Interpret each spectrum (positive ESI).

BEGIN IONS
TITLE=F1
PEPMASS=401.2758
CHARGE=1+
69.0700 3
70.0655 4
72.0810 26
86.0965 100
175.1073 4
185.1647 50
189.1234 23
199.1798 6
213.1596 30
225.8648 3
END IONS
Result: Ion C19H37N4O5+, likely [M+H]+ of C19H36N4O5; structure open. Retention 158 s.
Assigned peaks: 72.0810: C4H10N+ | 86.0965: C5H12N+ | 175.1073: C7H15N2O3+ | 185.1647: C10H21N2O+ | 189.1234: C8H17N2O3+ | 199.1798: C11H23N2O+ | 213.1596: C11H21N2O2+

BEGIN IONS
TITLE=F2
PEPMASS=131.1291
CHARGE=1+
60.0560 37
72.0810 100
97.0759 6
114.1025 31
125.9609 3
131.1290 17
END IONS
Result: [M+H]+ of C5H14N4: Agmatine, N=C(N)NCCCCN. Class: Organonitrogen compounds. Retention 165 s.
Assigned peaks: 72.0810: C4H10N+ from *CCCCN | 114.1025: C5H12N3+ loss of NH3 | 131.1290: precursor
Possible structures for C5H14N4 [M+H]+ (probability): 0.95 Agmatine, N=C(N)NCCCCN | 0.05 none of these

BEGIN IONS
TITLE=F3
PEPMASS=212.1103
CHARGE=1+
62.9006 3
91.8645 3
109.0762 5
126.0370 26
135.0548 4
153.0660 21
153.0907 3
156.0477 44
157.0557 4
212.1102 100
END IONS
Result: Ion formula C11H18NOS+; adduct and structure open. Another ion of the same compound would help confirm this. Retention 186 s.
Assigned peaks: 126.0370: C6H8NS+ loss of C5H10O | 156.0477: C7H10NOS+ loss of C4H8 | 212.1102: precursor

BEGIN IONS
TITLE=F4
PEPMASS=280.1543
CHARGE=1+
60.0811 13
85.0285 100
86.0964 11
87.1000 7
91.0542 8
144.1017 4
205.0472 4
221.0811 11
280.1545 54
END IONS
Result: Phenylacetyl-carnitine, C15H22NO4, [M]+, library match (level 2). SMILES C[N+](C)(C)CC(CC(=O)O)OC(=O)Cc1ccccc1. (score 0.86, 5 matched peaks). Retention 157 s.
Assigned peaks: 60.0811: C3H10N+ protonated trimethylamine | 85.0285: C4H5O2+ acylcarnitine marker | 91.0542: C7H7+ benzyl/tropylium | 144.1017: C7H14NO2+ | 221.0811: C12H13O4+ from *CC(CC(=O)O)OC(=O)Cc1ccccc1 | 280.1545: precursor

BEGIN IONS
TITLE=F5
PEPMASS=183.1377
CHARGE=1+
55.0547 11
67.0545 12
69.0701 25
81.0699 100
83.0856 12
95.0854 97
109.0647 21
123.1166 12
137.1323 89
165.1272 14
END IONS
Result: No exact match. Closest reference: FA 9:2 ([M+H]+ 155.1067), shifted by +28.0313 (+C2H4). (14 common, 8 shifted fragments) So [M+H]+ of C11H18O2. Reads as C2H4 more (chain two carbons longer, or two methyls). The link is tentative. Retention 181 s.
Assigned peaks: 55.0547: C4H7+ | 67.0545: C5H7+ | 69.0701: C5H9+ | 81.0699: C6H9+ | 83.0856: C6H11+ | 95.0854: C7H11+ loss of C4H8O2 | 109.0647: C7H9O+ loss of C4H10O | 123.1166: C9H15+ loss of C2H4O2 | 137.1323: C10H17+ loss of CH2O2 | 165.1272: C11H17O+ loss of H2O

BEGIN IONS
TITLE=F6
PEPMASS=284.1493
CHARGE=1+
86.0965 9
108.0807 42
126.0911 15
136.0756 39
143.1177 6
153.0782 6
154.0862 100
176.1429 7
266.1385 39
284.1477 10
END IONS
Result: Ion formula C14H22NO5+; adduct and structure open. Retention 153 s.
Assigned peaks: 86.0965: C5H12N+ | 108.0807: C7H10N+ | 126.0911: C7H12NO+ | 136.0756: C8H10NO+ | 154.0862: C8H12NO2+ | 176.1429: C12H18N+ | 266.1385: C14H20NO4+ loss of H2O | 284.1477: precursor

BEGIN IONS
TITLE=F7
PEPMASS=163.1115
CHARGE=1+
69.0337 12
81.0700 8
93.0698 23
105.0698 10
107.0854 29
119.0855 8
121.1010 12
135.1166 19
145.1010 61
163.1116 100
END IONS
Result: Ion formula C11H15O+; adduct and structure open. Retention 179 s.
Assigned peaks: 69.0337: C4H5O+ loss of C7H10 | 81.0700: C6H9+ loss of C5H6O | 93.0698: C7H9+ loss of C4H6O | 105.0698: C8H9+ loss of C3H6O | 107.0854: C8H11+ loss of C3H4O | 119.0855: C9H11+ loss of C2H4O | 121.1010: C9H13+ loss of C2H2O | 135.1166: C10H15+ loss of CO | 145.1010: C11H13+ loss of H2O | 163.1116: precursor

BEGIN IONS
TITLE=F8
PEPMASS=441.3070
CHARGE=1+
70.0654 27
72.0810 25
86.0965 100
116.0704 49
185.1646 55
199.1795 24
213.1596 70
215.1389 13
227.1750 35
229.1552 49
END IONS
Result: Ion C22H41N4O5+, likely [M+H]+ of C22H40N4O5; structure open. Retention 186 s.
Assigned peaks: 70.0654: C4H8N+ | 72.0810: C4H10N+ | 86.0965: C5H12N+ | 116.0704: C5H10NO2+ | 185.1646: C10H21N2O+ | 199.1795: C11H23N2O+ | 213.1596: C11H21N2O2+ | 215.1389: C10H19N2O3+ | 227.1750: C12H23N2O2+ | 229.1552: C11H21N2O3+

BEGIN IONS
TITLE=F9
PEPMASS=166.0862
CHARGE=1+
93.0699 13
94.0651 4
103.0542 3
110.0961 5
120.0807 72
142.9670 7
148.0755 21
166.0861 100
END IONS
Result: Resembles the [M+H]+ spectrum of Phenylacetic acid (O=C(O)Cc1ccccc1, m/z 137.0597); the precursor differs by +CH3N. 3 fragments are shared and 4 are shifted. So [M+H]+ of C9H11NO2. The formula is firmer than the structure. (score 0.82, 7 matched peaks). Retention 172 s.
Assigned peaks: 93.0699: C7H9+ loss of C2H3NO2 | 94.0651: C6H8N+ loss of C3H4O2 | 110.0961: C7H12N+ loss of C2O2 | 120.0807: C8H10N+ loss of CH2O2 | 148.0755: C9H10NO+ loss of H2O | 166.0861: precursor

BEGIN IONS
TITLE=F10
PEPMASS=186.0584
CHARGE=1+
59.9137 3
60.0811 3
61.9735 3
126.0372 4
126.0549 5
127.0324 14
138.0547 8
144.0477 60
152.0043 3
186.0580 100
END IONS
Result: Ion C8H12NO2S+, likely [M+H]+ of C8H11NO2S; structure open. Retention 158 s.
Assigned peaks: 126.0372: C6H8NS+ loss of C2H4O2 | 126.0549: C6H8NO2+ loss of C2H4S | 138.0547: C7H8NO2+ loss of CH4S | 144.0477: C6H10NOS+ loss of C2H2O | 186.0580: precursor
Possible structures for C8H11NO2S [M+H]+ (probability): 0.46 CC(=O)OCCc1scnc1C | 0.54 none of these

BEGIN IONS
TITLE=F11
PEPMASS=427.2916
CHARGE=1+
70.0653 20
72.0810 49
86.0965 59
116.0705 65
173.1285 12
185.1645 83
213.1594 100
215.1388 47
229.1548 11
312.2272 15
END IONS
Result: Ion C21H39N4O5+, likely [M+H]+ of C21H38N4O5; structure open. Retention 170 s.
Assigned peaks: 70.0653: C4H8N+ | 72.0810: C4H10N+ | 86.0965: C5H12N+ | 116.0705: C5H10NO2+ | 173.1285: C8H17N2O2+ | 185.1645: C10H21N2O+ | 213.1594: C11H21N2O2+ | 215.1388: C10H19N2O3+ | 229.1548: C11H21N2O3+ | 312.2272: C16H30N3O3+
Possible structures for C21H38N4O5 [M+H]+ (probability): 0.05 CC(C)CC(N)C(=O)NC(C(=O)NC(C(=O)N1CCCC1C(=O)O)C(C)C)C(C)C (in silico) | 0.05 CCC(C)C(N)C(=O)NC(C(=O)NC(C(=O)N1CCCC1C(=O)O)C(C)C)C(C)C (in silico) | 0.90 none of these

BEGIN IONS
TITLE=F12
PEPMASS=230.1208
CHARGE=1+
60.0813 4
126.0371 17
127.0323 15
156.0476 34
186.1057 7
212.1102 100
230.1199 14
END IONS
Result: Ion formula C11H20NO2S+; adduct and structure open. Retention 185 s.
Assigned peaks: 60.0813: C3H10N+ | 126.0371: C6H8NS+ | 156.0476: C7H10NOS+ loss of C4H10O | 212.1102: C11H18NOS+ loss of H2O | 230.1199: precursor

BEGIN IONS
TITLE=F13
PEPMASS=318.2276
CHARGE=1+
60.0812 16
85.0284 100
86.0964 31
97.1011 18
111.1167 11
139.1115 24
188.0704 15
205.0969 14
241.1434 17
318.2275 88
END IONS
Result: Fragments are those of a acylcarnitine. Mass fits CAR 9:0;O, C16H31NO5, as [M+H]+. The places of the oxygens and of any double bond are not determined. Retention 167 s.
Assigned peaks: 60.0812: C3H10N+ | 85.0284: C4H5O2+ | 86.0964: C5H12N+ | 97.1011: C7H13+ | 111.1167: C8H15+ | 139.1115: C9H15O+ | 241.1434: C13H21O4+ loss of C3H11NO | 318.2275: precursor

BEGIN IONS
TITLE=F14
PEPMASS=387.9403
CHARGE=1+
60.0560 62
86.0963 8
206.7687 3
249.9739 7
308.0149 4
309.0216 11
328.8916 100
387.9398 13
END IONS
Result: Ion C11H12Br2N5O+, likely [M+H]+ of C11H11Br2N5O; structure open. Class: Carboxylic acids and derivatives. Retention 161 s.
Assigned peaks: 308.0149: C11H11BrN5O+ loss of HBr | 309.0216: C11H12BrN5O+• | 328.8916: C10H7Br2N2O+ loss of CH5N3 | 387.9398: precursor
Possible structures for C11H11Br2N5O [M+H]+ (probability): 0.17 cylindradine A, NC1=NC2c3[nH]c(Br)c(Br)c3C(=O)N3CCCC23N1 | 0.13 Dibromoisophakellin, N=C1NC2c3c([nH]c(Br)c3Br)C(=O)N3CCCC23N1 | 0.06 Dibromophakellin - CASMI2016 Category 1 - Challenge 6, NC1=NC2n3c(cc(Br)c3Br)C(=O)N3CCCC23N1 | 0.64 none of these

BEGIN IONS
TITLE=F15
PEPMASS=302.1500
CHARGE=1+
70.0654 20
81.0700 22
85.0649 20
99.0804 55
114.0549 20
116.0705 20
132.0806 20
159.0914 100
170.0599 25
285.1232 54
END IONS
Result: [M+H]+ of C16H19N3O3: trp-pro, NC(Cc1c[nH]c2ccccc12)C(=O)N1CCCC1C(=O)O, or an isomer much like it. Retention 156 s.
Assigned peaks: 70.0654: C4H8N+ | 81.0700: C6H9+ | 85.0649: C5H9O+ | 99.0804: C6H11O+ | 114.0549: C5H8NO2+ | 116.0705: C5H10NO2+ | 132.0806: C9H10N+ | 159.0914: C10H11N2+ | 170.0599: C11H8NO+ | 285.1232: C16H17N2O3+ loss of NH3
Possible structures for C16H19N3O3 [M+H]+ (probability): 0.90 trp-pro, NC(Cc1c[nH]c2ccccc12)C(=O)N1CCCC1C(=O)O | 0.10 none of these

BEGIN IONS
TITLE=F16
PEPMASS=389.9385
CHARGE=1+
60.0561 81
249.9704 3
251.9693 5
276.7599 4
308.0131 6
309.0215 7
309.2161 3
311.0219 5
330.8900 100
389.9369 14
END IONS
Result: Unknown. Retention 163 s.

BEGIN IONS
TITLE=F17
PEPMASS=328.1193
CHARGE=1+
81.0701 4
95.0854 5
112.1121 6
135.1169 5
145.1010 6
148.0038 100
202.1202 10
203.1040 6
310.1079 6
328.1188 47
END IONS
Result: Ion C13H23NNaO5S+, likely [M+Na]+ of C13H23NO5S; structure open. Retention 169 s.
Assigned peaks: 95.0854: C7H11+ | 112.1121: C7H14N+ | 135.1169: C10H15+ | 145.1010: C11H13+ | 202.1202: C11H17NNaO+ | 203.1040: C11H16NaO2+ | 310.1079: C13H21NNaO4S+ loss of H2O | 328.1188: precursor

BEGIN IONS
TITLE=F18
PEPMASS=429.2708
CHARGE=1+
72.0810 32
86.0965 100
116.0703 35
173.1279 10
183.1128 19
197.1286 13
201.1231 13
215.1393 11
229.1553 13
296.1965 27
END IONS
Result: Ion C20H37N4O6+, likely [M+H]+ of C20H36N4O6; structure open. Retention 166 s.
Assigned peaks: 72.0810: C4H10N+ | 86.0965: C5H12N+ | 116.0703: C5H10NO2+ | 173.1279: C8H17N2O2+ | 183.1128: C9H15N2O2+ | 197.1286: C10H17N2O2+ | 201.1231: C9H17N2O3+ | 215.1393: C10H19N2O3+ | 229.1553: C11H21N2O3+ | 296.1965: C15H26N3O3+

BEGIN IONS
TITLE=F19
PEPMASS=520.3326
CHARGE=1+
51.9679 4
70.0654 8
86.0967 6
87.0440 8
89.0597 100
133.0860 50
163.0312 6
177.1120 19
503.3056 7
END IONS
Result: Ion formula C22H50NO12+; adduct and structure open. Class: Organooxygen compounds. Retention 174 s.
Assigned peaks: 87.0440: C4H7O2+ | 89.0597: C4H9O2+ | 133.0860: C6H13O3+ | 177.1120: C8H17O4+ | 503.3056: C22H47O12+ loss of NH3

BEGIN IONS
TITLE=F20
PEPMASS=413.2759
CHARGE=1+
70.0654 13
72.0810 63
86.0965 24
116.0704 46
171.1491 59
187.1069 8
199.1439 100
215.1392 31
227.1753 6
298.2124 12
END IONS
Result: Ion C20H37N4O5+, likely [M+H]+ of C20H36N4O5; structure open. Retention 155 s.
Assigned peaks: 70.0654: C4H8N+ | 72.0810: C4H10N+ | 86.0965: C5H12N+ | 116.0704: C5H10NO2+ | 171.1491: C9H19N2O+ | 187.1069: C8H15N2O3+ | 199.1439: C10H19N2O2+ | 215.1392: C10H19N2O3+ | 227.1753: C12H23N2O2+ | 298.2124: C15H28N3O3+
Possible structures for C20H36N4O5 [M+H]+ (probability): 0.21 CC(C)C(N)C(=O)NC(C(=O)NC(C(=O)N1CCCC1C(=O)O)C(C)C)C(C)C (in silico) | 0.79 none of these

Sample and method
Source given for the study: environmental samples
Acquired on: Q Exactive
Method: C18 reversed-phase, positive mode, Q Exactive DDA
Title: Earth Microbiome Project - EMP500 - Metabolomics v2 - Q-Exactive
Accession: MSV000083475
